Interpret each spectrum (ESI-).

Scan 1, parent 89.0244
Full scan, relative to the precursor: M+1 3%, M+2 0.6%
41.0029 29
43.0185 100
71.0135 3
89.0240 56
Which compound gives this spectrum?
Ion formula C3H5O3-; adduct and structure open. (p = 1.00). Retention time: 422 s. Collision energy 35.
Peak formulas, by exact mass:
41.0029 C2HO- loss of CH4O2
43.0185 C2H3O- loss of CH2O2
89.0240 C3H5O3- (precursor)

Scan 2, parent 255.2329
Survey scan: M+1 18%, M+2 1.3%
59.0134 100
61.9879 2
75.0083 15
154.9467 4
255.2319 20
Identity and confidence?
C16H31O2-; most likely C16H32O2 as [M-H]-. No structure assigned. (p = 0.93). Retention time: 419 s. Collision energy 35.
Candidates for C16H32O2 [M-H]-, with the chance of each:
Tetradecyl acetate, CCCCCCCCCCCCCCOC(C)=O (0.19)
none of these (0.81)
Peak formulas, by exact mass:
59.0134 C2H3O2- loss of C14H28
255.2319 C16H31O2- (precursor)

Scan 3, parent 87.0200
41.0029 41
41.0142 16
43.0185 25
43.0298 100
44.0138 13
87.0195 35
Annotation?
Ion formula C2H3N2O2-; adduct and structure open. (p = 0.99). Retention time: 421 s. Collision energy 35.
Peak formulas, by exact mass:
44.0138 CH2NO- loss of HNCO
87.0195 C2H3N2O2- (precursor)

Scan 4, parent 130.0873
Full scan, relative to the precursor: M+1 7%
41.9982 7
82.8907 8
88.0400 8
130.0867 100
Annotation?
Ion formula C6H12NO2-; adduct and structure open. (p = 0.98). Retention time: 414 s. Collision energy 35.
Peak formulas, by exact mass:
41.9982 CNO- loss of C5H12O
88.0400 C3H6NO2- loss of C3H6
130.0867 C6H12NO2- (precursor)

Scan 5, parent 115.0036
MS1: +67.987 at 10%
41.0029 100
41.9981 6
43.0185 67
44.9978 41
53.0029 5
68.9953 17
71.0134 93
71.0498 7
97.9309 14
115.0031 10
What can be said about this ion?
Not annotated. Retention time: 429 s. Collision energy 35.

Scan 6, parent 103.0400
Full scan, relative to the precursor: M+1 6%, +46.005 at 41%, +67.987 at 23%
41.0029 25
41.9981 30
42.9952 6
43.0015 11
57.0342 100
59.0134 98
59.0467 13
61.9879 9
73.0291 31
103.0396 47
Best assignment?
Ion formula C4H7O3-; adduct and structure open. (p = 1.00). Retention time: 430 s. Collision energy 35.
Peak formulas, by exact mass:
41.0029 C2HO- loss of C2H6O2
57.0342 C3H5O- loss of CH2O2
59.0134 C2H3O2- loss of C2H4O
73.0291 C3H5O2- loss of CH2O
103.0396 C4H7O3- (precursor)

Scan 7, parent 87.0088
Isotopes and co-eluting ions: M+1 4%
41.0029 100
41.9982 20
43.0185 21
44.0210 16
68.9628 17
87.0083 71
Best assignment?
Ion formula C3H3O3-; adduct and structure open. May be an in-source fragment. (p = 1.00). Retention time: 428 s. Collision energy 35.
Peak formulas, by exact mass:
41.0029 C2HO- loss of CH2O2
43.0185 C2H3O- loss of CO2
87.0083 C3H3O3- (precursor)

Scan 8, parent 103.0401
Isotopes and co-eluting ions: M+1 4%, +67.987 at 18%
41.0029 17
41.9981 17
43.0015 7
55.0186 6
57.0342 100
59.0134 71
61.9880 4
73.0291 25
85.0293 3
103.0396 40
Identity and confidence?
Ion formula C4H7O3-; adduct and structure open. (p = 1.00). Retention time: 421 s. Collision energy 35.
Peak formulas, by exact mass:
41.0029 C2HO- loss of C2H6O2
55.0186 C3H3O- loss of CH4O2
57.0342 C3H5O- loss of CH2O2
59.0134 C2H3O2- loss of C2H4O
73.0291 C3H5O2- loss of CH2O
103.0396 C4H7O3- (precursor)

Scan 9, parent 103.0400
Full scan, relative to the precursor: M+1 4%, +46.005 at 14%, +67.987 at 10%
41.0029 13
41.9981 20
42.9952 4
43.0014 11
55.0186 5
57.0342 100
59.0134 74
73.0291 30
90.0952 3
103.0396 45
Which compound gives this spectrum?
Ion formula C4H7O3-; adduct and structure open. (p = 1.00). Retention time: 416 s. Collision energy 35.
Peak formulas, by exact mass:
41.0029 C2HO- loss of C2H6O2
55.0186 C3H3O- loss of CH4O2
57.0342 C3H5O- loss of CH2O2
59.0134 C2H3O2- loss of C2H4O
73.0291 C3H5O2- loss of CH2O
103.0396 C4H7O3- (precursor)

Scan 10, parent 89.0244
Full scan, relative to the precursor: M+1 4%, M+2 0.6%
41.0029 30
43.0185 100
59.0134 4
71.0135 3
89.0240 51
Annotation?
Ion formula C3H5O3-; adduct and structure open. (p = 1.00). Retention time: 431 s. Collision energy 35.
Peak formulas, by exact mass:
41.0029 C2HO- loss of CH4O2
43.0185 C2H3O- loss of CH2O2
89.0240 C3H5O3- (precursor)

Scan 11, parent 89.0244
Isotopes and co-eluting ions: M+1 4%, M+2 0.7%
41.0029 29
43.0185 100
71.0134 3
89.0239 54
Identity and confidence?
Ion formula C3H5O3-; adduct and structure open. (p = 1.00). Retention time: 418 s. Collision energy 35.
Peak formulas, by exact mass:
41.0029 C2HO- loss of CH4O2
43.0185 C2H3O- loss of CH2O2
89.0239 C3H5O3- (precursor)

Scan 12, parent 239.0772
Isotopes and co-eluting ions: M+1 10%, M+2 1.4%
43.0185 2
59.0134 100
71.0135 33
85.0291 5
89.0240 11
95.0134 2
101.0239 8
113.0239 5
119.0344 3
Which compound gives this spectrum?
Ion formula C8H15O8-; adduct and structure open. (p = 0.99). Retention time: 429 s. Collision energy 35.
Peak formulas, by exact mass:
59.0134 C2H3O2- loss of C6H12O6
71.0135 C3H3O2- loss of C5H12O6
85.0291 C4H5O2- loss of C4H10O6
89.0240 C3H5O3- loss of C5H10O5
101.0239 C4H5O3- loss of C4H10O5
113.0239 C5H5O3- loss of C3H10O5

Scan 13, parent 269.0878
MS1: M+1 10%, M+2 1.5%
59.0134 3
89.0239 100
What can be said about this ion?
Ion formula C9H17O9-; adduct and structure open. (p = 0.99). Retention time: 429 s. Collision energy 35.
Peak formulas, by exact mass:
89.0239 C3H5O3- loss of C6H12O6

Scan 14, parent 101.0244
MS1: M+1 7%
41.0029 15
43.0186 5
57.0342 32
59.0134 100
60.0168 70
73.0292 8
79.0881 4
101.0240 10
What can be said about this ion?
Ion formula C4H5O3-; adduct and structure open. (p = 1.00). Retention time: 414 s. Collision energy 35.
Peak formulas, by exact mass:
41.0029 C2HO- loss of C2H4O2
43.0186 C2H3O- loss of C2H2O2
57.0342 C3H5O- loss of CO2
59.0134 C2H3O2- loss of C2H2O
73.0292 C3H5O2- loss of CO
101.0240 C4H5O3- (precursor)

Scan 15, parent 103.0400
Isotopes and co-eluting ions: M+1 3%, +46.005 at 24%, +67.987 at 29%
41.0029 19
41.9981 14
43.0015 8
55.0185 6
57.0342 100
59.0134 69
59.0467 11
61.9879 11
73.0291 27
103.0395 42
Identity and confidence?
Ion formula C4H7O3-; adduct and structure open. (p = 1.00). Retention time: 425 s. Collision energy 35.
Peak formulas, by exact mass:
41.0029 C2HO- loss of C2H6O2
55.0185 C3H3O- loss of CH4O2
57.0342 C3H5O- loss of CH2O2
59.0134 C2H3O2- loss of C2H4O
73.0291 C3H5O2- loss of CH2O
103.0395 C4H7O3- (precursor)

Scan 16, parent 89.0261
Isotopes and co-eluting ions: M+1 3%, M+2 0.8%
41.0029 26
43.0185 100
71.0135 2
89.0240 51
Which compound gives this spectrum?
Ion formula C3H5O3-; adduct and structure open. (p = 0.92). Retention time: 420 s. Collision energy 35.
Peak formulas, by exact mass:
41.0029 C2HO- loss of CH4O2
43.0185 C2H3O- loss of CH2O2
89.0240 C3H5O3- (precursor)

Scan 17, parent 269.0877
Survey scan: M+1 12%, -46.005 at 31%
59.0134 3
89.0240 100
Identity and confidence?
Ion formula C9H17O9-; adduct and structure open. (p = 0.99). Retention time: 424 s. Collision energy 35.
Peak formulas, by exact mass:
89.0240 C3H5O3- loss of C6H12O6

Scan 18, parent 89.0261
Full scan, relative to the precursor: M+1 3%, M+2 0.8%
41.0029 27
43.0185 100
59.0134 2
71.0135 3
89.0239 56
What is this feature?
Ion formula C3H5O3-; adduct and structure open. (p = 0.92). Retention time: 429 s. Collision energy 35.
Peak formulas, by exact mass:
41.0029 C2HO- loss of CH4O2
43.0185 C2H3O- loss of CH2O2
89.0239 C3H5O3- (precursor)

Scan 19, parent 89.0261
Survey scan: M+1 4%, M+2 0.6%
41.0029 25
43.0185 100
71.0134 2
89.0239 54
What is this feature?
Ion formula C3H5O3-; adduct and structure open. (p = 0.92). Retention time: 424 s. Collision energy 35.
Peak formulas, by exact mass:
41.0029 C2HO- loss of CH4O2
43.0185 C2H3O- loss of CH2O2
89.0239 C3H5O3- (precursor)

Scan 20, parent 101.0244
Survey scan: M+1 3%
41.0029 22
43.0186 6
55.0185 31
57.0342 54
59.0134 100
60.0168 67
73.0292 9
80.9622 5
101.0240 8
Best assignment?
Ion formula C4H5O3-; adduct and structure open. (p = 1.00). Retention time: 426 s. Collision energy 35.
Peak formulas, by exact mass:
41.0029 C2HO- loss of C2H4O2
43.0186 C2H3O- loss of C2H2O2
55.0185 C3H3O- loss of CH2O2
57.0342 C3H5O- loss of CO2
59.0134 C2H3O2- loss of C2H2O
73.0292 C3H5O2- loss of CO
101.0240 C4H5O3- (precursor)

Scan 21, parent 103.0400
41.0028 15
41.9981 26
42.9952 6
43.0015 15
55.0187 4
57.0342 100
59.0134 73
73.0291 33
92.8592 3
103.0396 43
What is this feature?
Ion formula C4H7O3-; adduct and structure open. (p = 1.00). Retention time: 411 s. Collision energy 35.
Peak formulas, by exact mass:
41.0028 C2HO- loss of C2H6O2
57.0342 C3H5O- loss of CH2O2
59.0134 C2H3O2- loss of C2H4O
73.0291 C3H5O2- loss of CH2O
103.0396 C4H7O3- (precursor)

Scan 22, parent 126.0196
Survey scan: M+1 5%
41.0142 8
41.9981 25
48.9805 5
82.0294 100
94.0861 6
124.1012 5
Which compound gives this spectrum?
Ion formula C5H4NO3-; adduct and structure open. (p = 1.00). Retention time: 426 s. Collision energy 35.
Peak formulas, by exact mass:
41.9981 CNO- loss of C4H4O2
82.0294 C4H4NO- loss of CO2

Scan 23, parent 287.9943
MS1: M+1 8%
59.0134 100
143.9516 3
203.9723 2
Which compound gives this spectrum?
Unknown. Retention time: 414 s. Collision energy 35.

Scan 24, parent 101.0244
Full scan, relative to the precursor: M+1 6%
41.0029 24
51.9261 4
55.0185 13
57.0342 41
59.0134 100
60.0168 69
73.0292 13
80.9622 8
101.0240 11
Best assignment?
Ion formula C4H5O3-; adduct and structure open. (p = 1.00). Retention time: 421 s. Collision energy 35.
Peak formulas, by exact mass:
41.0029 C2HO- loss of C2H4O2
55.0185 C3H3O- loss of CH2O2
57.0342 C3H5O- loss of CO2
59.0134 C2H3O2- loss of C2H2O
73.0292 C3H5O2- loss of CO
101.0240 C4H5O3- (precursor)

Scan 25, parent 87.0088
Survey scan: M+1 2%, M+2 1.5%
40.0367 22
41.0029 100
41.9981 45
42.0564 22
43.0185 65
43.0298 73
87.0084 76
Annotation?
Ion formula C3H3O3-; adduct and structure open. (p = 1.00). Retention time: 424 s. Collision energy 35.
Peak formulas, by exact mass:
41.0029 C2HO- loss of CH2O2
43.0185 C2H3O- loss of CO2
87.0084 C3H3O3- (precursor)

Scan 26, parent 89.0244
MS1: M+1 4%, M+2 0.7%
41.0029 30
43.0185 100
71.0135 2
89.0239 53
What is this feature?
Ion formula C3H5O3-; adduct and structure open. (p = 1.00). Retention time: 426 s. Collision energy 35.
Peak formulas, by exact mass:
41.0029 C2HO- loss of CH4O2
43.0185 C2H3O- loss of CH2O2
89.0239 C3H5O3- (precursor)

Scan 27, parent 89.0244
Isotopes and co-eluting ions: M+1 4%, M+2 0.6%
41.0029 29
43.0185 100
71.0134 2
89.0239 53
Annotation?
Ion formula C3H5O3-; adduct and structure open. (p = 1.00). Retention time: 413 s. Collision energy 35.
Peak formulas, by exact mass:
41.0029 C2HO- loss of CH4O2
43.0185 C2H3O- loss of CH2O2
89.0239 C3H5O3- (precursor)

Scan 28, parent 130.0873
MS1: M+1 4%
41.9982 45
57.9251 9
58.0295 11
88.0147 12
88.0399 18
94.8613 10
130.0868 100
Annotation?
Ion formula C6H12NO2-; adduct and structure open. (p = 1.00). Retention time: 419 s. Collision energy 35.
Peak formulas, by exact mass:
41.9982 CNO- loss of C5H12O
58.0295 C2H4NO- loss of C4H8O
88.0399 C3H6NO2- loss of C3H6
130.0868 C6H12NO2- (precursor)

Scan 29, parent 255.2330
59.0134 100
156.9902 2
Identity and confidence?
C16H31O2-; most likely C16H32O2 as [M-H]-. No structure assigned. Likely class: Fatty Acyls. (p = 0.94). Retention time: 415 s. Collision energy 35.
Candidates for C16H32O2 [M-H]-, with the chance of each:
Palmitic acid, CCCCCCCCCCCCCCCC(=O)O (0.30)
Tetradecyl acetate, CCCCCCCCCCCCCCOC(C)=O (0.07)
none of these (0.63)
Peak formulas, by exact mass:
59.0134 C2H3O2- loss of C14H28

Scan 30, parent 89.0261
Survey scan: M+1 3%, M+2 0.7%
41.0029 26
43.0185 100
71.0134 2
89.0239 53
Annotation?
Ion formula C3H5O3-; adduct and structure open. (p = 0.92). Retention time: 415 s. Collision energy 35.
Peak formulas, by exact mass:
41.0029 C2HO- loss of CH4O2
43.0185 C2H3O- loss of CH2O2
89.0239 C3H5O3- (precursor)

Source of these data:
Sample origin: Homo sapiens
MS platform: Thermo Orbitrap Fusion Lumos Tribrid
Study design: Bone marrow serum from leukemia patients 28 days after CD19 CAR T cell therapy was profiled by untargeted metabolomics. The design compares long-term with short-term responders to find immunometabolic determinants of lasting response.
Time: day 28 after CAR T infusion
Treatment: CD19 CAR T cell therapy
Clinical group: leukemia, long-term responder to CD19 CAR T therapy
Material: bone marrow serum
Method: HILIC negative
Data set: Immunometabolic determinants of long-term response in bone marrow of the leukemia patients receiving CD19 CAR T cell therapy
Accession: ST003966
